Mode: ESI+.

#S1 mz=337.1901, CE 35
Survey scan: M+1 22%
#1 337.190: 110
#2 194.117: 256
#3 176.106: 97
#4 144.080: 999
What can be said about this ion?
Ion formula C21H25N2O2+; adduct and structure open. Retention time: 170 s.
Peaks:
  144.080: C10H10N+ (C11H15NO2 lost)
  176.106: C11H14NO+ (C10H11NO lost)
  194.117: C11H16NO2+ (C10H9N lost)
  337.190: C21H25N2O2+ precursor

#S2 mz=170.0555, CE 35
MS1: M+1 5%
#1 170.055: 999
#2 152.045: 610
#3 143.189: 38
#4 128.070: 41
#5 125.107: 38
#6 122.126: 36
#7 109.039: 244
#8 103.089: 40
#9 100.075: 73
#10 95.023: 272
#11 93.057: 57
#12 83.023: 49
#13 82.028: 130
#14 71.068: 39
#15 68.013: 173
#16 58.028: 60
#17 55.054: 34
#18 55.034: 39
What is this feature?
Likely formula C6H7N3O3 ([M+H]+, ion C6H8N3O3+). Likely class: Diazines. Retention time: 168 s.
Peaks:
  55.054: C4H7+ (C2HN3O3 lost)
  58.028: C2H4NO+ (C4H4N2O2 lost)
  68.013: C3H2NO+ (C3H6N2O2 lost)
  82.028: C4H4NO+ (C2H4N2O2 lost)
  83.023: C3H3N2O+ (C3H5NO2 lost)
  95.023: C4H3N2O+ (C2H5NO2 lost)
  109.039: C5H5N2O+ (CH3NO2 lost)
  152.045: C6H6N3O2+ (H2O lost)
  170.055: C6H8N3O3+ precursor

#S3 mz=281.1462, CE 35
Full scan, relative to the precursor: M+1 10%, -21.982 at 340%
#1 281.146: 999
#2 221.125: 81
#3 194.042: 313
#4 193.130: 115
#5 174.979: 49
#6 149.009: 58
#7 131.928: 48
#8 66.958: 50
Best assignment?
Likely formula C12H22N2O4 ([M+Na]+, ion C12H22N2NaO4+). Retention time: 168 s.
Peaks:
  193.130: C9H18N2NaO+ (C3H4O3 lost)
  194.042: C7H9NNaO4+ (C5H13N lost)
  221.125: C10H18N2NaO2+ (C2H4O2 lost)
  281.146: C12H22N2NaO4+ precursor

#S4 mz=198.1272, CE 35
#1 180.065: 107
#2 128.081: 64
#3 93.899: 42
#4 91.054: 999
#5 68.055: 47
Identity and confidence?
Ion formula C14H16N+; adduct and structure open. Retention time: 166 s.
Peaks:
  91.054: C7H7+ (C7H9N lost)

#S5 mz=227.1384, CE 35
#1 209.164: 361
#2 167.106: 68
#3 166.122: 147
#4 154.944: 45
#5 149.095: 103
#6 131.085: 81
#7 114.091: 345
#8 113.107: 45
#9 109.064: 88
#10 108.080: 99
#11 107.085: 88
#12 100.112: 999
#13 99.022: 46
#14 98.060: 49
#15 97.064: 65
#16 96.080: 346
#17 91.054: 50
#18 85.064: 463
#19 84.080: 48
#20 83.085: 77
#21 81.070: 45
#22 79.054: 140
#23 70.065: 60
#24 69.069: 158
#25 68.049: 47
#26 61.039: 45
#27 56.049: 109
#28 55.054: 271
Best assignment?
Likely formula C11H18N2O3 ([M+H]+, ion C11H19N2O3+). Retention time: 167 s.
Peaks:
  55.054: C4H7+ (C7H12N2O3 lost)
  56.049: C3H6N+ (C8H13NO3 lost)
  68.049: C4H6N+ (C7H13NO3 lost)
  69.069: C5H9+ (C6H10N2O3 lost)
  70.065: C4H8N+ (C7H11NO3 lost)
  79.054: C6H7+ (C5H12N2O3 lost)
  81.070: C6H9+ (C5H10N2O3 lost)
  83.085: C6H11+ (C5H8N2O3 lost)
  84.080: C5H10N+ (C6H9NO3 lost)
  85.064: C5H9O+ (C6H10N2O2 lost)
  91.054: C7H7+ (C4H12N2O3 lost)
  96.080: C6H10N+ (C5H9NO3 lost)
  97.064: C6H9O+ (C5H10N2O2 lost)
  98.060: C5H8NO+ (C6H11NO2 lost)
  100.112: C6H14N+ (C5H5NO3 lost)
  107.085: C8H11+ (C3H8N2O3 lost)
  108.080: C7H10N+ (C4H9NO3 lost)
  109.064: C7H9O+ (C4H10N2O2 lost)
  113.107: C6H13N2+ (C5H6O3 lost)
  114.091: C6H12NO+ (C5H7NO2 lost)
  131.085: C10H11+ (CH8N2O3 lost)
  149.095: C10H13O+ (CH6N2O2 lost)
  166.122: C10H16NO+ (CH3NO2 lost)
  167.106: C10H15O2+ (CH4N2O lost)

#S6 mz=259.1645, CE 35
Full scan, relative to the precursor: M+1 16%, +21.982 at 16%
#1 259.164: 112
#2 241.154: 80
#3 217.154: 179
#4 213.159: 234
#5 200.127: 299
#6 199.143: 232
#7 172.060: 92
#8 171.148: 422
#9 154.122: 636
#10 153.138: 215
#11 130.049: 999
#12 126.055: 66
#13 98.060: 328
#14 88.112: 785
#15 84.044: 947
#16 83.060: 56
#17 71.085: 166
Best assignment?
Likely formula C12H22N2O4 ([M+H]+, ion C12H23N2O4+). Likely class: Carboxylic acids and derivatives. Retention time: 167 s.
Possible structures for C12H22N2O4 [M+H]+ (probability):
  0.09 CCCCCNC(=O)CCC(NC(C)=O)C(=O)O (in silico)
  0.04 CC(=O)NC(CCC(=O)NCCC(C)C)C(=O)O (in silico)
  0.87 something else
Peaks:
  71.085: C5H11+ (C7H12N2O4 lost)
  83.060: C4H7N2+ (C8H16O4 lost)
  84.044: C4H6NO+ (C8H17NO3 lost)
  88.112: C5H14N+ (C7H9NO4 lost)
  98.060: C5H8NO+ (C7H15NO3 lost)
  126.055: C6H8NO2+ (C6H15NO2 lost)
  130.049: C5H8NO3+ (C7H15NO lost)
  153.138: C9H17N2+ (C3H6O4 lost)
  154.122: C9H16NO+ (C3H7NO3 lost)
  171.148: C9H19N2O+ (C3H4O3 lost)
  172.060: C7H10NO4+ (C5H13N lost)
  199.143: C10H19N2O2+ (C2H4O2 lost)
  200.127: C10H18NO3+ (C2H5NO lost)
  213.159: C11H21N2O2+ (CH2O2 lost)
  217.154: C10H21N2O3+ (C2H2O lost)
  241.154: C12H21N2O3+ (H2O lost)
  259.164: C12H23N2O4+ precursor

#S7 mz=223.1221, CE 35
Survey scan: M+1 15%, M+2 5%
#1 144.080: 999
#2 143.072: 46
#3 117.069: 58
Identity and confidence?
Likely formula C15H15N2 ([M]+, ion C15H15N2+). Retention time: 170 s.
Possible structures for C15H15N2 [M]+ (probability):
  0.48 3-(2-pyridin-1-ium-1-ylethyl)-1H-indole, c1cc[n+](CCc2c[nH]c3ccccc23)cc1
  0.52 something else
Peaks:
  117.069: C9H9+ (C6H6N2 lost)
  144.080: C10H10N+ (C5H5N lost)

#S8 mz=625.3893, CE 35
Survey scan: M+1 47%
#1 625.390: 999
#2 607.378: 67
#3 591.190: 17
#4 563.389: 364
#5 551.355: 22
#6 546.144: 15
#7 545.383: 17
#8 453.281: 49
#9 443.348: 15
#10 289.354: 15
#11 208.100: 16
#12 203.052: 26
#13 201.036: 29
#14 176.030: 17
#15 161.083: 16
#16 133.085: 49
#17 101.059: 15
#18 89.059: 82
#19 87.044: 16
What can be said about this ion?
Likely formula C32H58O10 ([M+Na]+, ion C32H58NaO10+). Retention time: 168 s.
Possible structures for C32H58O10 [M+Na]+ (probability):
  0.22 Bionectriol B, CCC(C)CC(C)CC(C)C(OC1OC(CO)C(O)C(O)C1O)C(C)C=C(C)C(O)C(C)C=C(C)C(O)C(C)C(=O)O
  0.78 something else
Peaks:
  87.044: C4H7O2+
  89.059: C4H9O2+
  101.059: C5H9O2+
  133.085: C6H13O3+
  201.036: C6H10NaO6+
  203.052: C6H12NaO6+
  443.348: C27H48NaO3+ (C5H10O7 lost)
  551.355: C31H51O8+ (CH7NaO2 lost)
  563.389: C31H56NaO7+ (CH2O3 lost)
  607.378: C32H56NaO9+ (H2O lost)
  625.390: C32H58NaO10+ precursor

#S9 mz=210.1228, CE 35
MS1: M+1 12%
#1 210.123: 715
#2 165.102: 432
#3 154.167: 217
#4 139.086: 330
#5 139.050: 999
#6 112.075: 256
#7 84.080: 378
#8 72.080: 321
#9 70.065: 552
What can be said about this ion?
Ion formula C10H16N3O2+; adduct and structure open. Retention time: 172 s.
Peaks:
  70.065: C4H8N+ (C6H8N2O2 lost)
  72.080: C4H10N+ (C6H6N2O2 lost)
  84.080: C5H10N+ (C5H6N2O2 lost)
  112.075: C6H10NO+ (C4H6N2O lost)
  139.050: C6H7N2O2+ (C4H9N lost)
  139.086: C7H11N2O+ (C3H5NO lost)
  165.102: C9H13N2O+ (CH3NO lost)
  210.123: C10H16N3O2+ precursor

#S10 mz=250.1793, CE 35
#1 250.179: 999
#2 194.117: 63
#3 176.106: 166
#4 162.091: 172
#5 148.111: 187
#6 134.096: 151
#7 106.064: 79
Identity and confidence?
Ion formula C15H24NO2+; adduct and structure open. Retention time: 170 s.
Peaks:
  106.064: C7H8N+ (C8H16O2 lost)
  134.096: C9H12N+ (C6H12O2 lost)
  148.111: C10H14N+ (C5H10O2 lost)
  162.091: C10H12NO+ (C5H12O lost)
  176.106: C11H14NO+ (C4H10O lost)
  194.117: C11H16NO2+ (C4H8 lost)
  250.179: C15H24NO2+ precursor

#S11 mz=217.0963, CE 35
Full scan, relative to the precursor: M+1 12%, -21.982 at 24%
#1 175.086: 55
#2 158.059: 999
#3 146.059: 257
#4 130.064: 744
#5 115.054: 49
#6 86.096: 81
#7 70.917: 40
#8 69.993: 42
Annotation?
Ion formula C12H13N2O2+; adduct and structure open. Retention time: 171 s.
Possible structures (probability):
  0.09 N-[2-(2-oxoindol-3-yl)ethyl]acetamide, CC(=O)NCCC1=c2ccccc2=NC1=O as [M+H]+
  0.06 N-acetyl-2-(1H-indol-3-yl)acetamide, CC(=O)NC(=O)Cc1c[nH]c2ccccc12 as [M+H]+
  0.06 CC(=O)N(C=O)Cc1c[nH]c2ccccc12 as [M+H]+ (in silico)
  0.05 N-(1H-indol-3-ylmethyl)-2-oxopropanamide, CC(=O)C(=O)NCc1c[nH]c2ccccc12 as [M+H]+
  0.04 Bacilsubteramide A, CC(=O)NCCC1(O)C(=O)Nc2ccccc21 as [M+H-H2O]+
  0.70 something else
Peaks:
  115.054: C9H7+ (C3H6N2O2 lost)
  130.064: C9H8N+ (C3H5NO2 lost)
  146.059: C9H8NO+ (C3H5NO lost)
  158.059: C10H8NO+ (C2H5NO lost)
  175.086: C10H11N2O+ (C2H2O lost)

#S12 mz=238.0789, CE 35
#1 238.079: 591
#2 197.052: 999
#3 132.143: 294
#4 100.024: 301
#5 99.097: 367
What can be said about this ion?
Ion formula C8H13N3NaO4+; adduct and structure open. Another ion of the same compound would help confirm this. Retention time: 173 s.
Peaks:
  197.052: C6H10N2NaO4+ (C2H3N lost)
  238.079: C8H13N3NaO4+ precursor

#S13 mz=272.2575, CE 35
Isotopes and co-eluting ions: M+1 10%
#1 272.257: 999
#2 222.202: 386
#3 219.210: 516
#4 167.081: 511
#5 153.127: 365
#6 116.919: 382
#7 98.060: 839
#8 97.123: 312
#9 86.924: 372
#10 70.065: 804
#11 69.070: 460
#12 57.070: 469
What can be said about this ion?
Ion formula C16H34NO2+; adduct and structure open. Retention time: 165 s.
Possible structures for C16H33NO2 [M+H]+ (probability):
  0.43 delmopinol, CCCC(CCC)CCCC1COCCN1CCO
  0.57 something else
Peaks:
  57.070: C4H9+
  69.070: C5H9+
  70.065: C4H8N+
  98.060: C5H8NO+ (C11H26O lost)
  219.210: C16H27+ (2 H2O + NH3 lost)
  272.257: C16H34NO2+ precursor

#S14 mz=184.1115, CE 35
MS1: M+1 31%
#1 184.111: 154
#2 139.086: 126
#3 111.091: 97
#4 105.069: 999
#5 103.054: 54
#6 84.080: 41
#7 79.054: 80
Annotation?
Likely formula C13H14N ([M]+, ion C13H14N+). Retention time: 167 s.
Possible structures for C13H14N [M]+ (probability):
  0.10 1-[(3-methylphenyl)methyl]pyridin-1-ium, Cc1cccc(C[n+]2ccccc2)c1
  0.03 1-(2-phenylethyl)pyridin-1-ium, c1ccc(CC[n+]2ccccc2)cc1
  0.87 something else
Peaks:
  79.054: C6H7+ (C7H7N lost)
  84.080: C5H10N+ (C8H4 lost)
  103.054: C8H7+ (C5H7N lost)
  105.069: C8H9+ (C5H5N lost)
  184.111: C13H14N+ precursor

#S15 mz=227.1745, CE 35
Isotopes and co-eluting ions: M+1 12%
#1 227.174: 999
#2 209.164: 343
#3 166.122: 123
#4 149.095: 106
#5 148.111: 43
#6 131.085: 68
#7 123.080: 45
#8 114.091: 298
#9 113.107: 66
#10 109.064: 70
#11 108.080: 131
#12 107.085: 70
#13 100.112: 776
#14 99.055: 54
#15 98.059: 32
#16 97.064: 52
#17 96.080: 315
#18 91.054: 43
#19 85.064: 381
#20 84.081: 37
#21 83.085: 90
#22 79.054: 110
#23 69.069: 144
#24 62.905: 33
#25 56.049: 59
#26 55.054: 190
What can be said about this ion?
Ion formula C12H23N2O2+; adduct and structure open. Retention time: 168 s.
Peaks:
  55.054: C4H7+ (C8H16N2O2 lost)
  56.049: C3H6N+ (C9H17NO2 lost)
  69.069: C5H9+ (C7H14N2O2 lost)
  79.054: C6H7+ (C6H16N2O2 lost)
  83.085: C6H11+ (C6H12N2O2 lost)
  84.081: C5H10N+ (C7H13NO2 lost)
  85.064: C5H9O+ (C7H14N2O lost)
  91.054: C7H7+ (C5H16N2O2 lost)
  96.080: C6H10N+ (C6H13NO2 lost)
  97.064: C6H9O+ (C6H14N2O lost)
  98.059: C5H8NO+ (C7H15NO lost)
  99.055: C4H7N2O+ (C8H16O lost)
  100.112: C6H14N+ (C6H9NO2 lost)
  107.085: C8H11+ (C4H12N2O2 lost)
  108.080: C7H10N+ (C5H13NO2 lost)
  109.064: C7H9O+ (C5H14N2O lost)
  113.107: C6H13N2+ (C6H10O2 lost)
  114.091: C6H12NO+ (C6H11NO lost)
  123.080: C8H11O+ (C4H12N2O lost)
  131.085: C10H11+ (C2H12N2O2 lost)
  148.111: C10H14N+ (C2H9NO2 lost)
  149.095: C10H13O+ (C2H10N2O lost)
  166.122: C10H16NO+ (C2H7NO lost)
  209.164: C12H21N2O+ (H2O lost)
  227.174: C12H23N2O2+ precursor

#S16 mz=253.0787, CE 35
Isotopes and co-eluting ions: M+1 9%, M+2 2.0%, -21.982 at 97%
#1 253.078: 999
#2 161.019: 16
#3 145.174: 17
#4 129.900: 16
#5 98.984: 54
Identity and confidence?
Likely formula C9H14N2O5 ([M+Na]+, ion C9H14N2NaO5+). Another ion of the same compound would help confirm this. Retention time: 173 s.
Peaks:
  161.019: C7H6NaO3+ (C2H8N2O2 lost)
  253.078: C9H14N2NaO5+ precursor

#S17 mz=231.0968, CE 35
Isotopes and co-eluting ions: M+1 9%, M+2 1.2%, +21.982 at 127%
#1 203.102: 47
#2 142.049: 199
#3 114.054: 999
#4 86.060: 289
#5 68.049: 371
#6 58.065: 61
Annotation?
Ion formula C9H15N2O5+; adduct and structure open. Retention time: 173 s.
Peaks:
  58.065: C3H8N+ (C6H7NO5 lost)
  68.049: C4H6N+ (C5H9NO5 lost)
  86.060: C4H8NO+ (C5H7NO4 lost)
  114.054: C5H8NO2+ (C4H7NO3 lost)
  142.049: C6H8NO3+ (C3H7NO2 lost)
  203.102: C8H15N2O4+ (CO lost)

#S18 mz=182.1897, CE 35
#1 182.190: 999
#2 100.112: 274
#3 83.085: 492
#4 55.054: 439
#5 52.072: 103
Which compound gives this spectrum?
Ion formula C12H24N+; adduct and structure open. Retention time: 165 s.
Peaks:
  55.054: C4H7+ (C8H17N lost)
  83.085: C6H11+ (C6H13N lost)
  100.112: C6H14N+ (C6H10 lost)
  182.190: C12H24N+ precursor

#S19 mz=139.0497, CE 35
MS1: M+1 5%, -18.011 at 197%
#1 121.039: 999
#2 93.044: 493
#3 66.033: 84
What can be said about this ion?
Likely formula C6H6N2O2 ([M+H]+, ion C6H7N2O2+). Retention time: 170 s.
Possible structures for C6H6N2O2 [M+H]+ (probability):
  0.24 Urocanic acid, O=C(O)C=Cc1cnc[nH]1
  0.09 2-aminonicotinic acid, Nc1ncccc1C(=O)O
  0.67 something else
Peaks:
  66.033: C4H4N+ (C2H3NO2 lost)
  93.044: C5H5N2+ (CH2O2 lost)
  121.039: C6H5N2O+ (H2O lost)

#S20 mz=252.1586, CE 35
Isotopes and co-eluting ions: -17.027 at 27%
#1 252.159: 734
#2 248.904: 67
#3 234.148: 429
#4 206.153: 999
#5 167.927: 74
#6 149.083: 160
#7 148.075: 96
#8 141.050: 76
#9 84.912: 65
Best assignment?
Likely formula C14H21NO3 ([M+H]+, ion C14H22NO3+). Retention time: 166 s.
Peaks:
  148.075: C9H10NO+ (C5H12O2 lost)
  149.083: C9H11NO+•
  206.153: C13H20NO+ (CH2O2 lost)
  234.148: C14H20NO2+ (H2O lost)
  252.159: C14H22NO3+ precursor

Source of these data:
Species: Homo sapiens
Instrument: Obitrap ID-X Tribrid
Study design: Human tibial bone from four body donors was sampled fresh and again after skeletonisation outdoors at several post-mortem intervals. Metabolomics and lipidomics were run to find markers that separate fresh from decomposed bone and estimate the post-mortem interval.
Decomposition stage: Skeletonised
Method: HILIC, positive ESI, metabolomics
Material: tibial bone
Time: 790 days post-mortem
Clinical group: deceased body donor
Title: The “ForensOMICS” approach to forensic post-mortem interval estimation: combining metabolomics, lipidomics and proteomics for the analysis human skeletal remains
